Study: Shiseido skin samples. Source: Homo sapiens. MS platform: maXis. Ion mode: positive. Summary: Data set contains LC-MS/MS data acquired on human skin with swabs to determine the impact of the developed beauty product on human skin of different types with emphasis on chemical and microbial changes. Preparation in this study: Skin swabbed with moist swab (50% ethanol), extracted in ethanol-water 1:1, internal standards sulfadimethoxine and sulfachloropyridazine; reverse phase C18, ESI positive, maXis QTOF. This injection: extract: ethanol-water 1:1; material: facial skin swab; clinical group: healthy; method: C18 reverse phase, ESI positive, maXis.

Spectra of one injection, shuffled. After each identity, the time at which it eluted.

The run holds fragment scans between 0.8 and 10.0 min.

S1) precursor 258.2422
trace (up to 4%)	153.9470	199.2252	200.2271	230.0460
major (15 to 50%)	198.2228 [C13H28N+ (C2H4O2 lost)]
dominant (over 50%)	258.2419 [C15H32NO2+ (precursor)]
ID: The ion is C15H32NO2+. Estimated probability 0.93. It comes off at 4.8 min.

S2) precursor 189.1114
trace (up to 4%)	128.9891
minor (4 to 15%)	84.0918	97.1022 [C7H13+ (C2H4O4 lost)]	107.0842 [C8H11+ (CH6O4 lost)]	125.0969 [C8H13O+ (CH2O2 + H2O lost)]	135.0933	142.9857	143.1067 [C8H15O2+ (CH2O2 lost)]	171.0976
dominant (over 50%)	189.1127 [C9H17O4+ (precursor)]
ID: C9H17O4+; most likely C9H16O4 as [M+H]+. No structure assigned. Estimated probability 0.97. It comes off at 3.1 min.
Structure candidates for C9H16O4 [M+H]+, most likely first: 0.21 Azelaic acid, O=C(O)CCCCCCCC(=O)O; 0.79 something else

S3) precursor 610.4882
minor (4 to 15%)	89.0606	223.0430 [C7H11O8+]	281.0582	304.9733	305.2118 [C19H29O3+]	312.1577	312.2992	314.3074 [C19H40NO2+]	342.7782	496.6663	547.6624	561.0640	583.3194	586.9580	593.4720	607.0611
major (15 to 50%)	610.4959 [C32H68NO9+ (precursor)]
dominant (over 50%)	311.2962 [C20H39O2+]
ID: The ion is C32H68NO9+. This ion alone may not settle the call. Estimated probability 0.96. It comes off at 8.2 min.

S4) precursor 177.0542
trace (up to 4%)	141.9545
minor (4 to 15%)	97.9718	150.0276	167.0312
major (15 to 50%)	177.0531 [C10H9O3+ (precursor)]
dominant (over 50%)	149.0228 [C8H5O3+ (C2H4 lost)]
ID: The ion is C10H9O3+. Estimated probability 1.00. It comes off at 4.7 min.
Structure candidates for C10H10O4 [M+H-H2O]+, most likely first: 0.36 Monoethyl phthalate, CCOC(=O)c1ccccc1C(=O)O; 0.64 something else

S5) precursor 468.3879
trace (up to 4%)	151.0962	170.0484	179.1148	195.1204	239.1549	310.8990	354.8791	390.9492	402.8121	402.8335	452.3700
minor (4 to 15%)	177.1151	284.1815	332.6794	451.3554
major (15 to 50%)	133.0853	468.3900 [C24H54NO7+ (precursor)]
dominant (over 50%)	283.1749 [C12H27O7+ (C12H27N lost)]
ID: C24H54NO7+; most likely C24H50O7 as [M+NH4]+. No structure assigned. Class: Organooxygen compounds. Estimated probability 0.92. It comes off at 6.6 min.
Structure candidates for C24H50O7 [M+NH4]+, most likely first: 0.45 Hexaethylene glycol monododecyl ether, CCCCCCCCCCCCOCCOCCOCCOCCOCCOCCO; 0.04 CCCCCCCCCCC(C)OCCOCCOCCOCCOCCOCCO (in silico); 0.03 CCCCCCCC(CCCC)OCCOCCOCCOCCOCCOCCO; 0.48 something else

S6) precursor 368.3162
minor (4 to 15%)	95.0895	112.1202	121.1019 [C9H13+]	140.1123	196.0940	228.2297 [C14H30NO+ (C8H12O2 lost)]	303.8225	314.8452	324.3259 [C21H42NO+ (CO2 lost)]	331.2158	332.9668	349.2822	350.3042 [C22H40NO2+ (H2O lost)]
major (15 to 50%)	211.2057 [C14H27O+ (C8H15NO2 lost)]	322.3117 [C21H40NO+ (CH2O2 lost)]	323.3159
dominant (over 50%)	368.3155 [C22H42NO3+ (precursor)]
ID: The ion is C22H42NO3+. Estimated probability 0.92. It comes off at 6.6 min.

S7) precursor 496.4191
trace (up to 4%)	90.0616	134.0856	135.0915	178.1241	195.1219	221.1341	239.1501	266.1631	402.2354	480.3903	494.3591
minor (4 to 15%)	89.0614	133.0842	177.1113	284.1788	479.3972 [C26H55O7+ (NH3 lost)]
major (15 to 50%)	496.4182 [C26H58NO7+ (precursor)]
dominant (over 50%)	283.1747 [C12H27O7+]
ID: C26H58NO7+; most likely C26H54O7 as [M+NH4]+. No structure assigned. Estimated probability 0.97. It comes off at 7.2 min.
Structure candidates for C26H54O7 [M+NH4]+, most likely first: 0.28 3,6,9,12,15,18-Hexaoxadotriacontan-1-ol, CCCCCCCCCCCCCCOCCOCCOCCOCCOCCOCCO; 0.05 CCCCCCCCCCCCC(C)OCCOCCOCCOCCOCCOCCO (in silico); 0.67 something else
